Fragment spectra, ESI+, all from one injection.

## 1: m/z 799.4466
'71.0498' '7' (C4H7O+)
'73.0290' '5' (C3H5O2+)
'85.0290' '18' (C4H5O2+)
'97.0288' '7' (C5H5O2+)
'111.0443' '4' (C6H7O2+)
'115.0393' '8' (C5H7O3+)
'129.0547' '9' (C6H9O3+)
'147.0650' '5' (C6H11O4+)
'187.1480' '16' (C14H19+)
'189.1638' '4' (C14H21+)
'199.1482' '5' (C15H19+)
'201.1639' '5' (C15H21+)
'203.1430' '17' (C14H19O+)
'205.1589' '5' (C14H21O+)
'217.1582' '6' (C15H21O+)
'225.0751' '5' (C11H13O5+)
'403.2993' '7' (C29H39O+)
'421.3100' '11' (C29H41O2+)
'423.3267' '5' (C29H43O2+)
'437.3055' '5' (C29H41O3+)
'439.3211' '5' (C29H43O3+)
'449.3047' '9'
'455.3152' '72' (C29H43O4+)
'467.3154' '20' (C30H43O4+)
'485.3258' '100' (C30H45O5+)
'503.3366' '56' (C30H47O6+)
'521.3467' '13' (C30H49O7+)
'587.3583' '11' (C34H51O8+)
'617.3660' '9' (C35H53O9+ (loss of C6H14O6))
Best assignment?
Ion C41H67O15+, likely [M+H]+ of C41H66O15; structure open. RT 5.2 min.

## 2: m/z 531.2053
'111.0054' '2' (C3H4NaO3+)
'251.1247' '1' (C12H20NaO4+)
'311.1461' '9' (C14H24NaO6+)
'353.1564' '6' (C16H26NaO7+ (loss of C6H10O6))
'383.1672' '11' (C17H28NaO8+ (loss of C5H8O5))
'437.1780' '2' (C20H30NaO9+ (loss of C2H6O4))
'469.2044' '7' (C21H34NaO10+ (loss of CH2O3))
'471.1830' '5' (C20H32NaO11+ (loss of C2H4O2))
'499.1782' '28' (C21H32NaO12+ (loss of CH4O))
'513.1934' '3' (C22H34NaO12+ (loss of H2O))
'531.2042' '100' (precursor)
What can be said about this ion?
Ion C22H36NaO13+, likely [M+Na]+ of C22H36O13; structure open. RT 5.1 min.

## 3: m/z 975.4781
'85.0289' '12' (C4H5O2+)
'129.0546' '6' (C6H9O3+)
'187.1479' '12' (C14H19+)
'201.1636' '5' (C15H21+)
'203.1430' '14' (C14H19O+)
'205.1584' '5' (C14H21O+)
'217.1584' '5' (C15H21O+)
'403.2989' '6' (C29H39O+)
'421.3096' '9' (C29H41O2+)
'423.3264' '6' (C29H43O2+)
'439.3201' '7' (C29H43O3+)
'449.3045' '12' (C30H41O3+)
'455.3150' '82' (C29H43O4+)
'467.3149' '22' (C30H43O4+)
'485.3257' '100' (C30H45O5+)
'503.3361' '66' (C30H47O6+)
'521.3464' '15'
'587.3581' '9' (C34H51O8+)
'617.3677' '6' (C35H53O9+)
'643.3462' '5' (C36H51O10+)
'679.3692' '7' (C36H55O12+)
'697.3781' '5' (C36H57O13+)
What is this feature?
Ion C47H75O21+, likely [M+H]+ of C47H74O21; structure open. RT 5.2 min.

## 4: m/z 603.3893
'85.0289' '39' (C4H5O2+)
'95.0860' '9' (C7H11+)
'107.0859' '10' (C8H11+)
'109.1014' '8' (C8H13+)
'127.0391' '11' (C6H7O3+)
'135.0806' '7' (C9H11O+)
'135.1173' '6' (C10H15+)
'145.0496' '8' (C6H9O4+)
'149.1323' '7' (C11H17+)
'173.1322' '7' (C13H17+)
'175.1481' '6' (C13H19+)
'183.1168' '6' (C14H15+)
'185.1318' '16' (C14H17+)
'187.1475' '8' (C14H19+)
'199.1478' '9' (C15H19+)
'201.1280' '7' (C14H17O+)
'201.1639' '13' (C15H21+)
'203.1430' '18' (C14H19O+)
'205.1588' '13' (C14H21O+)
'215.1799' '7' (C16H23+)
'217.1586' '11' (C15H21O+)
'225.1637' '6' (C17H21+)
'229.1581' '8' (C16H21O+)
'243.1735' '18' (C17H23O+)
'245.1901' '7' (C17H25O+)
'253.1943' '6' (C19H25+)
'255.1740' '6' (C18H23O+)
'259.2056' '7' (C18H27O+)
'269.1901' '8' (C19H25O+)
'271.2051' '8' (C19H27O+)
'379.2993' '6' (C27H39O+)
'387.3040' '11'
'405.3151' '62' (C29H41O+ (loss of C6H14O7))
'423.3253' '100' (C29H43O2+ (loss of C6H12O6))
'441.3364' '57' (C29H45O3+ (loss of C6H10O5))
'603.3886' '32' (precursor)
Best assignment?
The ion is C35H55O8+. RT 5.1 min.

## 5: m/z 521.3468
'95.0859' '10'
'119.0857' '8' (C9H11+)
'121.1013' '5'
'133.1012' '5'
'145.1012' '4' (C11H13+)
'159.1169' '5' (C12H15+)
'161.1323' '4'
'173.1326' '6' (C13H17+)
'187.1479' '23' (C14H19+)
'189.1275' '4' (C13H17O+)
'189.1635' '6' (C14H21+)
'199.1479' '8' (C15H19+)
'201.1639' '8' (C15H21+)
'203.1429' '23' (C14H19O+)
'205.1585' '7' (C14H21O+)
'213.1640' '5' (C16H21+)
'215.1430' '5' (C15H19O+)
'217.1585' '9' (C15H21O+)
'229.1586' '5' (C16H21O+)
'231.1744' '5' (C16H23O+)
'403.2984' '9' (C29H39O+ (loss of CH10O6))
'421.3096' '11' (C29H41O2+ (loss of CH8O5))
'431.2946' '5' (C30H39O2+ (loss of H10O5))
'439.3207' '6' (C29H43O3+ (loss of CH6O4))
'449.3049' '10' (C30H41O3+ (loss of H8O4))
'455.3151' '100' (C29H43O4+ (loss of CH6O3))
'467.3154' '13' (C30H43O4+ (loss of 3 H2O))
'485.3257' '53' (C30H45O5+ (loss of 2 H2O))
'503.3366' '11' (C30H47O6+ (loss of H2O))
Annotation?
Tentative: Platicodigenin (C30H48O7, [M+H]+), CC1(C)CCC2(C(=O)O)C(O)CC3(C)C(=CCC4C5(C)CC(O)C(O)C(CO)(CO)C5CCC43C)C2C1, or a close isomer. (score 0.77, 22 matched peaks). RT 5.3 min.

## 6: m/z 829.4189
'85.0289' '4' (C4H5O2+)
'95.0861' '4' (C7H11+)
'173.1324' '4' (C13H17+)
'187.1481' '15' (C14H19+)
'199.1481' '5' (C15H19+)
'201.1636' '6' (C15H21+)
'203.1430' '18' (C14H19O+)
'205.1587' '4' (C14H21O+)
'213.1639' '4' (C16H21+)
'217.1590' '5' (C15H21O+)
'403.2987' '7' (C29H39O+)
'405.3154' '4' (C29H41O+)
'421.3094' '11' (C29H41O2+)
'423.3272' '6' (C29H43O2+)
'439.3188' '6' (C29H43O3+)
'449.3055' '11' (C30H41O3+)
'455.3150' '95' (C29H43O4+)
'467.3152' '19' (C30H43O4+)
'485.3258' '100' (C30H45O5+)
'503.3365' '61' (C30H47O6+)
'521.3451' '9' (C30H49O7+)
'587.3585' '9' (C34H51O8+)
What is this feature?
Ion C41H65O17+, likely [M+H]+ of C41H64O17; structure open. RT 5.2 min.

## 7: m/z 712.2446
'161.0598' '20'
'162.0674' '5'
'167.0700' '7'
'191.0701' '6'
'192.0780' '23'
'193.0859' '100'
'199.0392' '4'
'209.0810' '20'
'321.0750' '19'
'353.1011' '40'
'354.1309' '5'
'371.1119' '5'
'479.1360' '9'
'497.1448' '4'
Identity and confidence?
Not annotated. RT 5.1 min.

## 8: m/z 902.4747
'85.0289' '40' (C4H5O2+)
'97.0289' '8' (C5H5O2+)
'115.0394' '21' (C5H7O3+)
'119.0858' '5' (C9H11+)
'171.0288' '11' (C7H7O5+)
'187.1487' '15' (C14H19+)
'189.1641' '5' (C14H21+)
'199.1472' '6' (C15H19+)
'201.0389' '34' (C8H9O6+)
'201.1635' '19' (C15H21+)
'205.1583' '14' (C14H21O+)
'207.1734' '6' (C14H23O+)
'219.0499' '100' (C8H11O7+)
'387.3068' '5'
'405.3147' '23' (C29H41O+)
'407.3312' '9' (C29H43O+)
'421.3086' '4' (C29H41O2+)
'423.3247' '9' (C29H43O2+)
'425.3358' '6'
'433.3097' '14' (C30H41O2+)
'441.3374' '4' (C29H45O3+)
'451.3206' '40' (C30H43O3+)
'469.3310' '46' (C30H45O4+)
'487.3428' '18' (C30H47O5+)
'687.3766' '6' (C31H59O16+)
Which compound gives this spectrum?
Ion C44H72NO18+, likely [M+NH4]+ of C44H68O18; structure open. RT 5.1 min.

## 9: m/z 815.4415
'187.1479' '14' (C14H19+)
'189.1637' '4' (C14H21+)
'201.1633' '6' (C15H21+)
'203.1431' '17' (C14H19O+)
'213.1634' '5' (C16H21+)
'217.1586' '5' (C15H21O+)
'403.2996' '7' (C29H39O+)
'421.3107' '11' (C29H41O2+)
'423.3268' '7' (C29H43O2+)
'431.2945' '5' (C30H39O2+)
'439.3213' '6' (C29H43O3+)
'449.3053' '13'
'455.3152' '77' (C29H43O4+)
'467.3154' '16' (C30H43O4+)
'485.3257' '100' (C30H45O5+)
'503.3364' '56' (C30H47O6+)
'521.3468' '12' (C30H49O7+)
'587.3574' '11' (C34H51O8+)
'617.3683' '7' (C35H53O9+ (loss of C6H14O7))
'653.1472' '5'
Identity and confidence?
Ion C41H67O16+, likely [M+H]+ of C41H66O16; structure open. RT 5.3 min.

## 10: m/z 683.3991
'95.0859' '5' (C7H11+)
'119.0855' '5' (C9H11+)
'175.1479' '4' (C13H19+)
'187.1478' '16' (C14H19+)
'189.1633' '5' (C14H21+)
'199.1478' '4' (C15H19+)
'201.1638' '6' (C15H21+)
'203.1429' '19' (C14H19O+)
'205.1584' '6' (C14H21O+)
'215.1429' '4' (C15H19O+)
'217.1585' '7' (C15H21O+)
'403.2997' '6'
'421.3094' '9'
'423.3276' '4' (C29H43O2+)
'439.3192' '5' (C29H43O3+)
'449.3050' '10'
'455.3150' '100' (C29H43O4+)
'467.3150' '16'
'485.3257' '86' (C30H45O5+ (loss of C6H14O7))
'503.3364' '36' (C30H47O6+ (loss of C6H12O6))
Best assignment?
Ion C36H59O12+, likely [M+H]+ of C36H58O12; structure open. RT 5.3 min.

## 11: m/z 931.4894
'71.0498' '4' (C4H7O+)
'73.0291' '6' (C3H5O2+)
'83.0496' '4' (C5H7O+)
'85.0289' '13' (C4H5O2+)
'97.0287' '13' (C5H5O2+)
'111.0444' '9' (C6H7O2+)
'115.0391' '10' (C5H7O3+)
'129.0546' '10' (C6H9O3+)
'147.0654' '5' (C6H11O4+)
'187.1479' '10' (C14H19+)
'201.1642' '5' (C15H21+)
'203.1434' '14' (C14H19O+)
'205.1593' '4' (C14H21O+)
'217.1588' '5' (C15H21O+)
'225.0756' '9' (C11H13O5+)
'243.0862' '4' (C11H15O6+)
'279.1067' '7' (C11H19O8+)
'403.2993' '7' (C29H39O+)
'405.3143' '4' (C29H41O+)
'421.3097' '9' (C29H41O2+)
'423.3260' '4' (C29H43O2+)
'439.3222' '6' (C29H43O3+)
'449.3045' '11' (C30H41O3+)
'455.3154' '64' (C29H43O4+)
'467.3159' '20' (C30H43O4+)
'485.3259' '100' (C30H45O5+)
'503.3364' '68' (C30H47O6+)
'521.3473' '24' (C30H49O7+)
'587.3578' '12' (C34H51O8+)
'617.3681' '10' (C35H53O9+)
'635.3798' '5' (C35H55O10+)
'667.4019' '6' (C36H59O11+)
Best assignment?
Ion C46H75O19+, likely [M+H]+ of C46H74O19; structure open. RT 5.2 min.

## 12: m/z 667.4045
'71.0498' '10' (C4H7O+)
'85.0289' '18' (C4H5O2+)
'95.0860' '5' (C7H11+)
'119.0856' '5' (C9H11+)
'129.0547' '9' (C6H9O3+)
'187.1480' '18' (C14H19+)
'201.1638' '7' (C15H21+)
'203.1430' '19' (C14H19O+)
'205.1585' '4' (C14H21O+)
'215.1433' '5' (C15H19O+)
'217.1588' '7' (C15H21O+)
'403.2993' '6'
'421.3095' '12'
'423.3266' '5' (C29H43O2+)
'439.3210' '4' (C29H43O3+)
'449.3045' '10'
'455.3153' '95' (C29H43O4+)
'467.3151' '18'
'485.3260' '100' (C30H45O5+ (loss of C6H14O6))
'503.3365' '50' (C30H47O6+ (loss of C6H12O5))
'521.3484' '7' (C30H49O7+ (loss of C6H10O4))
Annotation?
Ion C36H59O11+, likely [M+H]+ of C36H58O11; structure open. RT 5.2 min.

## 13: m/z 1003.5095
'71.0497' '7' (C4H7O+)
'83.0497' '12' (C5H7O+)
'85.0288' '6' (C4H5O2+)
'97.0289' '6' (C5H5O2+)
'111.0443' '28' (C6H7O2+)
'113.0599' '8' (C6H9O2+)
'129.0546' '37' (C6H9O3+)
'171.0650' '32' (C8H11O4+)
'187.1480' '9' (C14H19+)
'189.0755' '100' (C8H13O5+)
'201.1639' '4' (C15H21+)
'203.1428' '9' (C14H19O+)
'403.2968' '4'
'421.3093' '7' (C29H41O2+)
'437.3043' '4' (C29H41O3+)
'449.3052' '8' (C30H41O3+)
'455.3148' '47' (C29H43O4+)
'467.3142' '15' (C30H43O4+)
'485.3258' '67' (C30H45O5+)
'503.3363' '36' (C30H47O6+)
'521.3473' '11'
'691.4039' '5' (C38H59O11+)
Annotation?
Ion C49H79O21+, likely [M+H]+ of C49H78O21; structure open. Likely class: Prenol lipids. RT 5.3 min.

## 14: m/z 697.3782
'95.0860' '4' (C7H11+)
'187.1479' '15' (C14H19+)
'189.1632' '4' (C14H21+)
'199.1480' '4' (C15H19+)
'201.1640' '7' (C15H21+)
'203.1429' '21' (C14H19O+)
'205.1579' '5' (C14H21O+)
'213.1647' '4' (C16H21+)
'217.1592' '8' (C15H21O+)
'403.2986' '6'
'421.3102' '9' (C29H41O2+)
'423.3272' '4' (C29H43O2+)
'439.3205' '4' (C29H43O3+)
'449.3049' '10'
'455.3152' '100' (C29H43O4+)
'467.3152' '18' (C30H43O4+)
'485.3256' '75' (C30H45O5+)
'503.3366' '36' (C30H47O6+ (loss of C6H10O7))
Identity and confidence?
Ion C36H57O13+, likely [M+H]+ of C36H56O13; structure open. Likely class: Steroids and steroid derivatives. RT 5.2 min.

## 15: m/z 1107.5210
'85.0289' '9' (C4H5O2+)
'97.0287' '7' (C5H5O2+)
'111.0443' '6' (C6H7O2+)
'115.0391' '5' (C5H7O3+)
'129.0547' '6' (C6H9O3+)
'187.1480' '10' (C14H19+)
'203.1430' '13' (C14H19O+)
'217.1587' '4' (C15H21O+)
'225.0757' '5' (C11H13O5+)
'403.2990' '6' (C29H39O+)
'421.3093' '10' (C29H41O2+)
'423.3265' '5' (C29H43O2+)
'439.3201' '5' (C29H43O3+)
'449.3045' '11' (C30H41O3+)
'455.3151' '73' (C29H43O4+)
'467.3152' '20' (C30H43O4+)
'485.3257' '100' (C30H45O5+)
'503.3363' '66' (C30H47O6+)
'521.3469' '17'
'587.3574' '8'
'617.3663' '6' (C35H53O9+)
'643.3480' '6' (C36H51O10+)
'679.3674' '10' (C36H55O12+)
'697.3787' '7' (C36H57O13+)
What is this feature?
Ion C52H83O25+, likely [M+H]+ of C52H82O25; structure open. Likely class: Prenol lipids. RT 5.2 min.

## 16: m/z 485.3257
'95.0495' '9' (C6H7O+)
'95.0860' '12' (C7H11+)
'105.0703' '4' (C8H9+)
'107.0858' '5' (C8H11+)
'109.1016' '5' (C8H13+)
'119.0856' '11' (C9H11+)
'121.1015' '6' (C9H13+)
'133.1013' '6' (C10H13+)
'145.1012' '6' (C11H13+)
'147.1170' '5' (C11H15+)
'157.1009' '3' (C12H13+)
'159.1169' '7' (C12H15+)
'161.1323' '6' (C12H17+)
'173.1324' '6' (C13H17+)
'175.1480' '5' (C13H19+)
'185.1321' '4'
'187.1481' '22' (C14H19+)
'189.1635' '8' (C14H21+)
'191.1428' '3' (C13H19O+)
'199.1481' '7' (C15H19+)
'201.1638' '9' (C15H21+)
'203.1429' '25' (C14H19O+)
'205.1584' '9' (C14H21O+)
'213.1633' '5' (C16H21+)
'215.1432' '7' (C15H19O+)
'217.1584' '13' (C15H21O+)
'229.1588' '6' (C16H21O+)
'231.1742' '5'
'233.1535' '5' (C15H21O2+)
'403.3000' '8'
'421.3098' '9' (C29H41O2+ (loss of CH2O2 + H2O))
'423.3282' '3'
'439.3192' '5' (C29H43O3+ (loss of CH2O2))
'449.3054' '7' (C30H41O3+ (loss of 2 H2O))
'467.3150' '15' (C30H43O4+ (loss of H2O))
'485.3259' '100' (precursor)
Which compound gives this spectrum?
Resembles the [M+H-H2O]+ spectrum of Asiatic Acid (CC1CCC2(C(=O)O)CCC3(C)C(=CCC4C5(C)CC(O)C(O)C(C)(CO)C5CCC43C)C2C1C, m/z 471.3469); the precursor differs by +O -H2. That gives C30H45O5+. Reads as CH2 oxidized to a carbonyl. The scaffold is a hypothesis. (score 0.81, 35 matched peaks) Co-elutes with scan 10, which gives this ion as a fragment: possibly formed in the source. RT 5.3 min.

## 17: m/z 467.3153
'95.0494' '5'
'95.0859' '12' (C7H11+)
'107.0859' '5' (C8H11+)
'109.1012' '4' (C8H13+)
'119.0857' '12' (C9H11+)
'133.1013' '5' (C10H13+)
'145.1011' '8' (C11H13+)
'147.1169' '5' (C11H15+)
'157.1013' '5' (C12H13+)
'159.1168' '8' (C12H15+)
'161.1323' '5' (C12H17+)
'171.1171' '5' (C13H15+)
'173.1326' '8' (C13H17+)
'175.1482' '10' (C13H19+)
'185.1324' '6' (C14H17+)
'187.1481' '22' (C14H19+)
'189.1273' '4' (C13H17O+)
'189.1639' '8' (C14H21+)
'197.1324' '7' (C15H17+)
'199.1480' '11' (C15H19+)
'201.1637' '14' (C15H21+)
'203.1429' '25'
'205.1584' '7' (C14H21O+)
'211.1478' '6' (C16H19+)
'213.1635' '7' (C16H21+)
'215.1431' '15' (C15H19O+)
'217.1584' '14' (C15H21O+)
'229.1585' '11'
'231.1740' '5' (C16H23O+)
'233.1534' '5'
'385.2896' '5' (C29H37+ (loss of CH6O4))
'403.2993' '17' (C29H39O+ (loss of CH2O2 + H2O))
'421.3100' '20'
'431.2941' '12' (C30H39O2+ (loss of 2 H2O))
'449.3047' '28' (C30H41O3+ (loss of H2O))
'467.3153' '100' (precursor)
What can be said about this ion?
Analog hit: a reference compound | C=C(C)C1CCC2(C(=O)O)CCC3(C)C(CCC4C5(C)CCC(=O)C(C)(C)C5C(O)CC43C)C12 | [M+H]+ | delta -4.0313 | -H4. Ion C30H43O4+, neutral C30H42O4. Treat the relationship as a lead only. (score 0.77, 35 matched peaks) May be an in-source fragment of scan 11. RT 5.2 min.

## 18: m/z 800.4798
'85.0289' '17' (C4H5O2+)
'95.0858' '5' (C7H11+)
'109.1014' '5' (C8H13+)
'127.0390' '5' (C6H7O3+)
'145.0491' '5' (C6H9O4+)
'149.1322' '4' (C11H17+)
'183.1169' '16' (C14H15+)
'185.1324' '12' (C14H17+)
'187.1482' '7' (C14H19+)
'199.1483' '9' (C15H19+)
'201.1636' '5' (C15H21+)
'203.1434' '5' (C14H19O+)
'205.1583' '7' (C14H21O+)
'215.1794' '4' (C16H23+)
'217.1590' '4' (C15H21O+)
'243.1740' '8' (C17H23O+)
'255.1740' '5' (C18H23O+)
'261.1850' '7' (C17H25O2+)
'387.3044' '9' (C29H39+)
'405.3146' '52' (C29H41O+)
'423.3254' '100' (C29H43O2+)
'441.3362' '97' (C29H45O3+)
'603.3890' '57' (C35H55O8+ (loss of C6H15NO6))
Best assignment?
Ion C41H70NO14+, likely [M+NH4]+ of C41H66O14; structure open. RT 5.1 min.

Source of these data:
Sample origin: Platycodon grandiflorus
Acquired on: Orbitrap Fusion
Material: flower
Setting: botanical garden, adult live plants
Dataset: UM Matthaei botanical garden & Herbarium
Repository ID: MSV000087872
